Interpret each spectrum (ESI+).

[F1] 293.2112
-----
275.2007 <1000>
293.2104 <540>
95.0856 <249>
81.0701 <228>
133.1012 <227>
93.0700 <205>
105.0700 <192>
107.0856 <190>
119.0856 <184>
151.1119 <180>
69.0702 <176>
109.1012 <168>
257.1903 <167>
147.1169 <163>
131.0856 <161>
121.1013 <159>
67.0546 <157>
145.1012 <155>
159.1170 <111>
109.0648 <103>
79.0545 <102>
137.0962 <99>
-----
The ion is C18H29O3+. (p = 1.00). Elutes at 5.8 min.
Peaks: 293.2104 = precursor | 275.2007 = C18H27O2+ (H2O lost) | 257.1903 = C18H25O+ (2 H2O lost) | 151.1119 = C10H15O+ | 137.0962 = C9H13O+ | 119.0856 = C9H11+ | 109.1012 = C8H13+ | 109.0648 = C7H9O+ | 107.0856 = C8H11+ | 105.0700 = C8H9+ | 95.0856 = C7H11+ | 93.0700 = C7H9+ | 81.0701 = C6H9+ | 79.0545 = C6H7+ | 69.0702 = C5H9+ | 67.0546 = C5H7+

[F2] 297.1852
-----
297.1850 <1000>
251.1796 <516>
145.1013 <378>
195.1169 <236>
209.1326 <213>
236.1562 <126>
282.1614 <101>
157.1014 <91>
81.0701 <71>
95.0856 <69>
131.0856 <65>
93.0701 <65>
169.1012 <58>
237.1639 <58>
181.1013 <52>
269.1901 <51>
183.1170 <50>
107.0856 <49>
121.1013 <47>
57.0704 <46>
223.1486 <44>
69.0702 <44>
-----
The ion is C20H25O2+. Class: Prenol lipids. (p = 1.00). Elutes at 5.9 min.
Peaks: 297.1850 = precursor | 282.1614 = C19H22O2+• | 269.1901 = C19H25O+ (CO lost) | 251.1796 = C19H23+ (CH2O2 lost) | 237.1639 = C18H21+ (C2H4O2 lost) | 236.1562 = C18H20+• | 223.1486 = C17H19+ (C3H6O2 lost) | 209.1326 = C16H17+ (C4H8O2 lost) | 195.1169 = C15H15+ | 183.1170 = C14H15+ | 181.1013 = C14H13+ | 169.1012 = C13H13+ | 107.0856 = C8H11+ | 95.0856 = C7H11+ | 93.0701 = C7H9+ | 81.0701 = C6H9+ | 69.0702 = C5H9+ | 57.0704 = C4H9+

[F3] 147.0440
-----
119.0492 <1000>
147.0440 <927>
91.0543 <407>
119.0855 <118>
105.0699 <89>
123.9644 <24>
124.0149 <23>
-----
The ion is C9H7O2+. (p = 1.00). Elutes at 5.9 min.
Peaks: 147.0440 = precursor | 119.0492 = C8H7O+ (CO lost) | 91.0543 = C7H7+ (C2O2 lost)

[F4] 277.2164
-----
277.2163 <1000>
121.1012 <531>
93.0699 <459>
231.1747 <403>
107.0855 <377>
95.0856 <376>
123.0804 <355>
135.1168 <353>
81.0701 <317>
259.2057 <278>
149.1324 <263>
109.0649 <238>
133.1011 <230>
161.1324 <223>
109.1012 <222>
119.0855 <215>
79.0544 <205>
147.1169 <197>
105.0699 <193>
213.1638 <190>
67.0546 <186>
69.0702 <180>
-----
The ion is C18H29O2+. Class: Fatty Acyls. (p = 1.00). Elutes at 5.9 min.
Peaks: 277.2163 = precursor | 259.2057 = C18H27O+ (H2O lost) | 231.1747 = C16H23O+ (C2H6O lost) | 213.1638 = C16H21+ (C2H8O2 lost) | 161.1324 = C12H17+ | 149.1324 = C11H17+ | 123.0804 = C8H11O+ | 119.0855 = C9H11+ | 109.1012 = C8H13+ | 109.0649 = C7H9O+ | 107.0855 = C8H11+ | 105.0699 = C8H9+ | 95.0856 = C7H11+ | 93.0699 = C7H9+ | 81.0701 = C6H9+ | 79.0544 = C6H7+ | 69.0702 = C5H9+ | 67.0546 = C5H7+

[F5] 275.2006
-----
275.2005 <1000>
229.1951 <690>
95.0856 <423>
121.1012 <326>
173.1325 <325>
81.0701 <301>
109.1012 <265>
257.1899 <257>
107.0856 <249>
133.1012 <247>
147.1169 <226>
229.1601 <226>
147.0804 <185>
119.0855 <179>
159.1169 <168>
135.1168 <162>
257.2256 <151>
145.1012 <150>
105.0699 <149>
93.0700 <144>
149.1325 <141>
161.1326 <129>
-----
The ion is C18H27O2+. (p = 1.00). Elutes at 6.0 min.
Peaks: 275.2005 = precursor | 257.1899 = C18H25O+ (H2O lost) | 229.1951 = C17H25+ (CH2O2 lost) | 161.1326 = C12H17+ | 149.1325 = C11H17+ | 147.0804 = C10H11O+ | 119.0855 = C9H11+ | 109.1012 = C8H13+ | 107.0856 = C8H11+ | 105.0699 = C8H9+ | 95.0856 = C7H11+ | 93.0700 = C7H9+ | 81.0701 = C6H9+

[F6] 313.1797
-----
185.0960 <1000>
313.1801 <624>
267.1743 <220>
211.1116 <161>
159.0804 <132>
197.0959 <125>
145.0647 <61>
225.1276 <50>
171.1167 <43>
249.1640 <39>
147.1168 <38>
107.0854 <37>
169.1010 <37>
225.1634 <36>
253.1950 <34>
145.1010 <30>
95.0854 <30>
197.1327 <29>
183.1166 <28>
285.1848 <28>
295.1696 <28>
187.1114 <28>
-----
The ion is C20H25O3+. (p = 1.00). Elutes at 6.0 min.
Peaks: 313.1801 = precursor | 267.1743 = C19H23O+ (CH2O2 lost) | 225.1276 = C16H17O+ (C4H8O2 lost) | 211.1116 = C15H15O+ | 197.0959 = C14H13O+ | 185.0960 = C13H13O+ | 159.0804 = C11H11O+ | 145.0647 = C10H9O+

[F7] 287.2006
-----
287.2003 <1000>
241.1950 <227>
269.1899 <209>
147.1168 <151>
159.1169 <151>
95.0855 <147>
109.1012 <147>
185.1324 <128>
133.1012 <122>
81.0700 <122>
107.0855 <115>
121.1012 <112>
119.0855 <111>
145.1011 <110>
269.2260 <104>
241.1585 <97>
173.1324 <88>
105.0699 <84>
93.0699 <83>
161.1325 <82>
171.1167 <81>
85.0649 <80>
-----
The ion is C19H27O2+. (p = 1.00). Elutes at 6.0 min.
Peaks: 287.2003 = precursor | 269.1899 = C19H25O+ (H2O lost) | 241.1950 = C18H25+ (CH2O2 lost) | 241.1585 = C17H21O+ (C2H6O lost) | 185.1324 = C14H17+ | 161.1325 = C12H17+ | 119.0855 = C9H11+ | 109.1012 = C8H13+ | 107.0855 = C8H11+ | 105.0699 = C8H9+ | 95.0855 = C7H11+ | 93.0699 = C7H9+ | 85.0649 = C5H9O+ | 81.0700 = C6H9+

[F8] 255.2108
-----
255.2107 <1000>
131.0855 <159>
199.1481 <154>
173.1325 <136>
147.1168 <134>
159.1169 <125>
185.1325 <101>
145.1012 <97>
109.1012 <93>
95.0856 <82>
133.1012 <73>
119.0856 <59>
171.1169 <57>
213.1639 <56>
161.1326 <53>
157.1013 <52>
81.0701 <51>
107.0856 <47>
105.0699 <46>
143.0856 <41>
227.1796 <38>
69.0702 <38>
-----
The ion is C19H27+. (p = 1.00). Elutes at 6.0 min.
Peaks: 255.2107 = precursor | 227.1796 = C17H23+ (C2H4 lost) | 213.1639 = C16H21+ (C3H6 lost) | 199.1481 = C15H19+ (C4H8 lost) | 185.1325 = C14H17+ (C5H10 lost) | 161.1326 = C12H17+ (C7H10 lost) | 143.0856 = C11H11+ | 119.0856 = C9H11+ | 109.1012 = C8H13+ | 107.0856 = C8H11+ | 105.0699 = C8H9+ | 95.0856 = C7H11+ | 81.0701 = C6H9+ | 69.0702 = C5H9+

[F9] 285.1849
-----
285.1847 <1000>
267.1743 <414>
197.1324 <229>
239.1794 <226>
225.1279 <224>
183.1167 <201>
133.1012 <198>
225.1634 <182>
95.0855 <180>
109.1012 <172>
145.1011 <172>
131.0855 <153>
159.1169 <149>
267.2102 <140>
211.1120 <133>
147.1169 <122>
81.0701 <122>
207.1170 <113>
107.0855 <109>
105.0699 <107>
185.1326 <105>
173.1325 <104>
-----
The ion is C19H25O2+. (p = 1.00). Elutes at 6.0 min.
Peaks: 285.1847 = precursor | 267.1743 = C19H23O+ (H2O lost) | 239.1794 = C18H23+ (CH2O2 lost) | 225.1634 = C17H21+ (C2H4O2 lost) | 225.1279 = C16H17O+ (C3H8O lost) | 211.1120 = C15H15O+ (C4H10O lost) | 207.1170 = C16H15+ (C3H10O2 lost) | 197.1324 = C15H17+ (C4H8O2 lost) | 185.1326 = C14H17+ | 183.1167 = C14H15+ | 109.1012 = C8H13+ | 107.0855 = C8H11+ | 105.0699 = C8H9+ | 95.0855 = C7H11+ | 81.0701 = C6H9+

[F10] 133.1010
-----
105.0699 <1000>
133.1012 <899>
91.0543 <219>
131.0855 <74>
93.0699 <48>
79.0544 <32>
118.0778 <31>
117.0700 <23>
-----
The ion is C10H13+. (p = 1.00). Elutes at 6.1 min.
Peaks: 105.0699 = C8H9+ (C2H4 lost) | 93.0699 = C7H9+ (C3H4 lost) | 91.0543 = C7H7+ (C3H6 lost)

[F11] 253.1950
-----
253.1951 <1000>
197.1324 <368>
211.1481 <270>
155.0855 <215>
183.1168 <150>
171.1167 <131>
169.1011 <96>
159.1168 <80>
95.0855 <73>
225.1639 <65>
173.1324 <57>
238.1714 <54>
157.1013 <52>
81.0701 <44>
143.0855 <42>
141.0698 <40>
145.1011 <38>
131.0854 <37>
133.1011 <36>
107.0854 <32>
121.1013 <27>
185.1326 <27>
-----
The ion is C19H25+. (p = 1.00). Elutes at 6.1 min.
Peaks: 253.1951 = precursor | 238.1714 = C18H22+• | 225.1639 = C17H21+ (C2H4 lost) | 211.1481 = C16H19+ (C3H6 lost) | 197.1324 = C15H17+ (C4H8 lost) | 185.1326 = C14H17+ (C5H8 lost) | 183.1168 = C14H15+ (C5H10 lost) | 169.1011 = C13H13+ (C6H12 lost) | 155.0855 = C12H11+ (C7H14 lost) | 143.0855 = C11H11+ | 141.0698 = C11H9+ | 107.0854 = C8H11+ | 95.0855 = C7H11+ | 81.0701 = C6H9+

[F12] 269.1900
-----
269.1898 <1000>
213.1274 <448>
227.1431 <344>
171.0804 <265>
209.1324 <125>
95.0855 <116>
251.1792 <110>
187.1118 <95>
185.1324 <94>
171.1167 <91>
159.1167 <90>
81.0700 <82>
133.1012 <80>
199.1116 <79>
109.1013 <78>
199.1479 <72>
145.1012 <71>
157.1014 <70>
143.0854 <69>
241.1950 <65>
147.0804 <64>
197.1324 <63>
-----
The ion is C19H25O+. (p = 1.00). Elutes at 6.1 min.
Peaks: 269.1898 = precursor | 251.1792 = C19H23+ (H2O lost) | 241.1950 = C18H25+ (CO lost) | 227.1431 = C16H19O+ (C3H6 lost) | 213.1274 = C15H17O+ (C4H8 lost) | 209.1324 = C16H17+ (C3H8O lost) | 199.1479 = C15H19+ (C4H6O lost) | 199.1116 = C14H15O+ (C5H10 lost) | 197.1324 = C15H17+ (C4H8O lost) | 187.1118 = C13H15O+ (C6H10 lost) | 185.1324 = C14H17+ (C5H8O lost) | 171.0804 = C12H11O+ (C7H14 lost) | 147.0804 = C10H11O+ | 143.0854 = C11H11+ | 109.1013 = C8H13+ | 95.0855 = C7H11+ | 81.0700 = C6H9+

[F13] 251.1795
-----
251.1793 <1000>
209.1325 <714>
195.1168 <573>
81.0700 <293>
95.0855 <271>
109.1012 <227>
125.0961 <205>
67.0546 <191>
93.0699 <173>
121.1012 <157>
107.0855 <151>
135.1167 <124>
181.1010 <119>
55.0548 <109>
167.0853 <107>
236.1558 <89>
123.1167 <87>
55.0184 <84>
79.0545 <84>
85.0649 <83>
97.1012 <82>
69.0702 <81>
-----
The ion is C19H23+. (p = 0.94). Elutes at 6.2 min.
Peaks: 251.1793 = precursor | 236.1558 = C18H20+• | 209.1325 = C16H17+ (C3H6 lost) | 195.1168 = C15H15+ (C4H8 lost) | 181.1010 = C14H13+ (C5H10 lost) | 167.0853 = C13H11+ (C6H12 lost) | 123.1167 = C9H15+ | 109.1012 = C8H13+ | 107.0855 = C8H11+ | 97.1012 = C7H13+ | 95.0855 = C7H11+ | 93.0699 = C7H9+ | 81.0700 = C6H9+ | 79.0545 = C6H7+ | 69.0702 = C5H9+ | 67.0546 = C5H7+ | 55.0548 = C4H7+

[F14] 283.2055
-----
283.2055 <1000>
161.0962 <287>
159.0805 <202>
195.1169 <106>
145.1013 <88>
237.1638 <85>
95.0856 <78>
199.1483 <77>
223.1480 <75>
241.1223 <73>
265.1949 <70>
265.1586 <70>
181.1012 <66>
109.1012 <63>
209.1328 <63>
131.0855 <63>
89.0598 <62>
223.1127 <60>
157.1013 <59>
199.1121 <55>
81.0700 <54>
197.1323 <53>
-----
The ion is C20H27O+. (p = 1.00). Elutes at 6.2 min.
Peaks: 283.2055 = precursor | 265.1949 = C20H25+ (H2O lost) | 237.1638 = C18H21+ (C2H6O lost) | 223.1480 = C17H19+ (C3H8O lost) | 209.1328 = C16H17+ (C4H10O lost) | 199.1483 = C15H19+ (C5H8O lost) | 199.1121 = C14H15O+ (C6H12 lost) | 197.1323 = C15H17+ (C5H10O lost) | 195.1169 = C15H15+ (C5H12O lost) | 181.1012 = C14H13+ | 161.0962 = C11H13O+ | 159.0805 = C11H11O+ | 109.1012 = C8H13+ | 95.0856 = C7H11+ | 81.0700 = C6H9+

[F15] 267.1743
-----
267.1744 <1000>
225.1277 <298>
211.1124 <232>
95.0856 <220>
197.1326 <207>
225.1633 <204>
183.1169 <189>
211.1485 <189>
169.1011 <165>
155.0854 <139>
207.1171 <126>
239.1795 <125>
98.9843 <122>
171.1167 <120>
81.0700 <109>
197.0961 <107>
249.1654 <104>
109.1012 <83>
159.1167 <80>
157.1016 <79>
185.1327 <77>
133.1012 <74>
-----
The ion is C19H23O+. (p = 1.00). Elutes at 6.2 min.
Peaks: 267.1744 = precursor | 239.1795 = C18H23+ (CO lost) | 225.1633 = C17H21+ (C2H2O lost) | 225.1277 = C16H17O+ (C3H6 lost) | 211.1485 = C16H19+ (C3H4O lost) | 211.1124 = C15H15O+ (C4H8 lost) | 207.1171 = C16H15+ (C3H8O lost) | 197.1326 = C15H17+ (C4H6O lost) | 197.0961 = C14H13O+ (C5H10 lost) | 185.1327 = C14H17+ (C5H6O lost) | 183.1169 = C14H15+ (C5H8O lost) | 169.1011 = C13H13+ (C6H10O lost) | 155.0854 = C12H11+ | 109.1012 = C8H13+ | 95.0856 = C7H11+ | 81.0700 = C6H9+

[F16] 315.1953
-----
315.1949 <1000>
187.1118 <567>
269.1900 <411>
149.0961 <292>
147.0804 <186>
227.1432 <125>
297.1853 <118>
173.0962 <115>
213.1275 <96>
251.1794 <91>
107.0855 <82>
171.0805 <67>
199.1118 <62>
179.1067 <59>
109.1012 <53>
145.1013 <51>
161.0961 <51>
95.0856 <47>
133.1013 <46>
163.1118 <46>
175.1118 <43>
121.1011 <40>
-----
The ion is C20H27O3+. (p = 1.00). Elutes at 6.3 min.
Peaks: 315.1949 = precursor | 297.1853 = C20H25O2+ (H2O lost) | 269.1900 = C19H25O+ (CH2O2 lost) | 251.1794 = C19H23+ (CH2O2 + H2O lost) | 227.1432 = C16H19O+ (C4H8O2 lost) | 213.1275 = C15H17O+ | 199.1118 = C14H15O+ | 187.1118 = C13H15O+ | 179.1067 = C11H15O2+ | 175.1118 = C12H15O+ | 173.0962 = C12H13O+ | 171.0805 = C12H11O+ | 163.1118 = C11H15O+ | 161.0961 = C11H13O+ | 149.0961 = C10H13O+ | 147.0804 = C10H11O+ | 109.1012 = C8H13+ | 107.0855 = C8H11+ | 95.0856 = C7H11+

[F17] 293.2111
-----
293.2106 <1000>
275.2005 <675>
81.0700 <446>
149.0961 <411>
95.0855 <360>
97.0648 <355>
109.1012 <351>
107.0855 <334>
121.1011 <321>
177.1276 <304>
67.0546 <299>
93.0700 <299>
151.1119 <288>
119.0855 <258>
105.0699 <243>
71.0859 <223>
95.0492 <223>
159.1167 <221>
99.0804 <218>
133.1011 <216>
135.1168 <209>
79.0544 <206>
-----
The ion is C18H29O3+. (p = 1.00). Elutes at 6.3 min.
Peaks: 293.2106 = precursor | 275.2005 = C18H27O2+ (H2O lost) | 177.1276 = C12H17O+ | 151.1119 = C10H15O+ | 149.0961 = C10H13O+ | 119.0855 = C9H11+ | 109.1012 = C8H13+ | 107.0855 = C8H11+ | 105.0699 = C8H9+ | 99.0804 = C6H11O+ | 97.0648 = C6H9O+ | 95.0855 = C7H11+ | 95.0492 = C6H7O+ | 93.0700 = C7H9+ | 81.0700 = C6H9+ | 79.0544 = C6H7+ | 71.0859 = C5H11+ | 67.0546 = C5H7+

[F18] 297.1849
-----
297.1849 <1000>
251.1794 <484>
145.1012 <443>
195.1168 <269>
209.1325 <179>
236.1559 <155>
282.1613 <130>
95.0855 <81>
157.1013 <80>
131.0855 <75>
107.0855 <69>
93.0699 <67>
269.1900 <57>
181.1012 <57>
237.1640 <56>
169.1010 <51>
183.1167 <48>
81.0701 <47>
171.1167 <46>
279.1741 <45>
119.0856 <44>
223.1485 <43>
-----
The ion is C20H25O2+. Class: Prenol lipids. (p = 1.00). Elutes at 6.3 min.
Peaks: 297.1849 = precursor | 282.1613 = C19H22O2+• | 279.1741 = C20H23O+ (H2O lost) | 269.1900 = C19H25O+ (CO lost) | 251.1794 = C19H23+ (CH2O2 lost) | 237.1640 = C18H21+ (C2H4O2 lost) | 236.1559 = C18H20+• | 223.1485 = C17H19+ (C3H6O2 lost) | 209.1325 = C16H17+ (C4H8O2 lost) | 195.1168 = C15H15+ | 183.1167 = C14H15+ | 181.1012 = C14H13+ | 169.1010 = C13H13+ | 119.0856 = C9H11+ | 107.0855 = C8H11+ | 95.0855 = C7H11+ | 93.0699 = C7H9+ | 81.0701 = C6H9+

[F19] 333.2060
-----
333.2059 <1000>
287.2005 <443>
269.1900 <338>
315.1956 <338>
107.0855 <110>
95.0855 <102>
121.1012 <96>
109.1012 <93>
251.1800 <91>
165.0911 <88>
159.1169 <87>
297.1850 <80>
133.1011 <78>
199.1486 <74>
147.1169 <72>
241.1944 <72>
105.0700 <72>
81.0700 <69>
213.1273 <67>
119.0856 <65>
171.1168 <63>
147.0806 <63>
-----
C20H29O4+; most likely C20H28O4 as [M+H]+. No structure assigned. (p = 0.93). Elutes at 6.3 min.
Peaks: 333.2059 = precursor | 315.1956 = C20H27O3+ (H2O lost) | 297.1850 = C20H25O2+ (2 H2O lost) | 287.2005 = C19H27O2+ (CH2O2 lost) | 269.1900 = C19H25O+ (CH2O2 + H2O lost) | 251.1800 = C19H23+ (CH6O4 lost) | 241.1944 = C18H25+ (C2H4O4 lost) | 213.1273 = C15H17O+ | 199.1486 = C15H19+ | 165.0911 = C10H13O2+ | 147.0806 = C10H11O+ | 119.0856 = C9H11+ | 109.1012 = C8H13+ | 107.0855 = C8H11+ | 105.0700 = C8H9+ | 95.0855 = C7H11+ | 81.0700 = C6H9+

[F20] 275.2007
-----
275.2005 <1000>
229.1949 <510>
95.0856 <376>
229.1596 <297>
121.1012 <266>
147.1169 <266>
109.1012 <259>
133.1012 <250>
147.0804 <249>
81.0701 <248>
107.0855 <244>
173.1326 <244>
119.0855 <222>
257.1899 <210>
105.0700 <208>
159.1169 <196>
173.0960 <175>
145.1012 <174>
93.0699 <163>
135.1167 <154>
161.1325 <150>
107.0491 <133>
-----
The ion is C18H27O2+. (p = 1.00). Elutes at 6.3 min.
Peaks: 275.2005 = precursor | 257.1899 = C18H25O+ (H2O lost) | 229.1949 = C17H25+ (CH2O2 lost) | 229.1596 = C16H21O+ (C2H6O lost) | 173.0960 = C12H13O+ | 161.1325 = C12H17+ | 147.0804 = C10H11O+ | 119.0855 = C9H11+ | 109.1012 = C8H13+ | 107.0855 = C8H11+ | 107.0491 = C7H7O+ | 105.0700 = C8H9+ | 95.0856 = C7H11+ | 93.0699 = C7H9+ | 81.0701 = C6H9+

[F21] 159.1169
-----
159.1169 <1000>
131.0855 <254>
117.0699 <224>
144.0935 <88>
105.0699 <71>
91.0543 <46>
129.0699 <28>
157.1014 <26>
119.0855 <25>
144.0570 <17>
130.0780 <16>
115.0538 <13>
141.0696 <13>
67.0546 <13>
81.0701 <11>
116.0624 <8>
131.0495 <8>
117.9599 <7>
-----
The ion is C12H15+. (p = 1.00). Elutes at 6.3 min.
Peaks: 144.0935 = C11H12+• | 129.0699 = C10H9+ (C2H6 lost) | 119.0855 = C9H11+ (C3H4 lost) | 117.0699 = C9H9+ (C3H6 lost) | 115.0538 = C9H7+ (C3H8 lost) | 105.0699 = C8H9+ (C4H6 lost) | 91.0543 = C7H7+ (C5H8 lost) | 81.0701 = C6H9+ (C6H6 lost) | 67.0546 = C5H7+ (C7H8 lost)

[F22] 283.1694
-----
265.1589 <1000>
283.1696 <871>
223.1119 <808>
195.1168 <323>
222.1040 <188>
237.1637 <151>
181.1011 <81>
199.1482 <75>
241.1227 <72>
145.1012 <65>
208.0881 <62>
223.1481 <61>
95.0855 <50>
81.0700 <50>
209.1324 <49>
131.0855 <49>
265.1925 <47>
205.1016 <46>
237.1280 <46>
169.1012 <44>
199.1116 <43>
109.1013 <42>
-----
The ion is C19H23O2+. (p = 1.00). Elutes at 6.4 min.
Peaks: 283.1696 = precursor | 265.1589 = C19H21O+ (H2O lost) | 241.1227 = C16H17O2+ (C3H6 lost) | 237.1637 = C18H21+ (CH2O2 lost) | 237.1280 = C17H17O+ (C2H6O lost) | 223.1481 = C17H19+ (C2H4O2 lost) | 223.1119 = C16H15O+ (C3H8O lost) | 222.1040 = C16H14O+• | 209.1324 = C16H17+ (C3H6O2 lost) | 205.1016 = C16H13+ (C3H10O2 lost) | 199.1482 = C15H19+ (C4H4O2 lost) | 199.1116 = C14H15O+ (C5H8O lost) | 195.1168 = C15H15+ (C4H8O2 lost) | 181.1011 = C14H13+ | 169.1012 = C13H13+ | 109.1013 = C8H13+ | 95.0855 = C7H11+ | 81.0700 = C6H9+

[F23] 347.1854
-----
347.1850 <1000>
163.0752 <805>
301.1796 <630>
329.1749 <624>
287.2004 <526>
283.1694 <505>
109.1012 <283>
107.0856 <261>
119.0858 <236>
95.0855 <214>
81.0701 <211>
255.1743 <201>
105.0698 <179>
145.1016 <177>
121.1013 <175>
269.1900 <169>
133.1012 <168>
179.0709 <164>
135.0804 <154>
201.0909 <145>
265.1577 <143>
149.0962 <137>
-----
The ion is C20H27O5+. (p = 0.99). Elutes at 6.4 min.
Peaks: 347.1850 = precursor | 329.1749 = C20H25O4+ (H2O lost) | 301.1796 = C19H25O3+ (CH2O2 lost) | 283.1694 = C19H23O2+ (CH2O2 + H2O lost) | 269.1900 = C19H25O+ (CH2O4 lost) | 255.1743 = C18H23O+ (C2H4O4 lost) | 201.0909 = C13H13O2+ | 179.0709 = C10H11O3+ | 163.0752 = C10H11O2+ | 149.0962 = C10H13O+ | 135.0804 = C9H11O+ | 119.0858 = C9H11+ | 109.1012 = C8H13+ | 107.0856 = C8H11+ | 105.0698 = C8H9+ | 95.0855 = C7H11+ | 81.0701 = C6H9+

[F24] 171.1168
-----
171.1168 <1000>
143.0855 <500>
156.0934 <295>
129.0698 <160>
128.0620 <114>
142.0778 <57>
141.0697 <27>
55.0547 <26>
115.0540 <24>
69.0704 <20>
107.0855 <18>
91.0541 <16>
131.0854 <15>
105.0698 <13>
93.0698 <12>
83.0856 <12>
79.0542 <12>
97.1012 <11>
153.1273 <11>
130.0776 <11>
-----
The ion is C13H15+. (p = 0.99). Elutes at 6.4 min.
Peaks: 156.0934 = C12H12+• | 143.0855 = C11H11+ (C2H4 lost) | 142.0778 = C11H10+• | 141.0697 = C11H9+ (C2H6 lost) | 129.0698 = C10H9+ (C3H6 lost) | 128.0620 = C10H8+• | 115.0540 = C9H7+ (C4H8 lost) | 69.0704 = C5H9+ | 55.0547 = C4H7+

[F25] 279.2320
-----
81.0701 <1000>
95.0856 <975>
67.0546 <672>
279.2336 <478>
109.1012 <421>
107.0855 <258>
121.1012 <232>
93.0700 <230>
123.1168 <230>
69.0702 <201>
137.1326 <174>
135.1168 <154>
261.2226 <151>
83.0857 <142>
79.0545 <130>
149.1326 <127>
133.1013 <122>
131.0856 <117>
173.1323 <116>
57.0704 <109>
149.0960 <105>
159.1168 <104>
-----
The ion is C18H31O2+. Class: Fatty Acyls. (p = 1.00). Elutes at 6.4 min.
Peaks: 279.2336 = precursor | 149.1326 = C11H17+ | 149.0960 = C10H13O+ | 137.1326 = C10H17+ | 123.1168 = C9H15+ | 109.1012 = C8H13+ | 107.0855 = C8H11+ | 95.0856 = C7H11+ | 93.0700 = C7H9+ | 83.0857 = C6H11+ | 81.0701 = C6H9+ | 79.0545 = C6H7+ | 69.0702 = C5H9+ | 67.0546 = C5H7+ | 57.0704 = C4H9+

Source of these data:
Source given for the study: environmental samples
Instrument: Q Exactive
Method: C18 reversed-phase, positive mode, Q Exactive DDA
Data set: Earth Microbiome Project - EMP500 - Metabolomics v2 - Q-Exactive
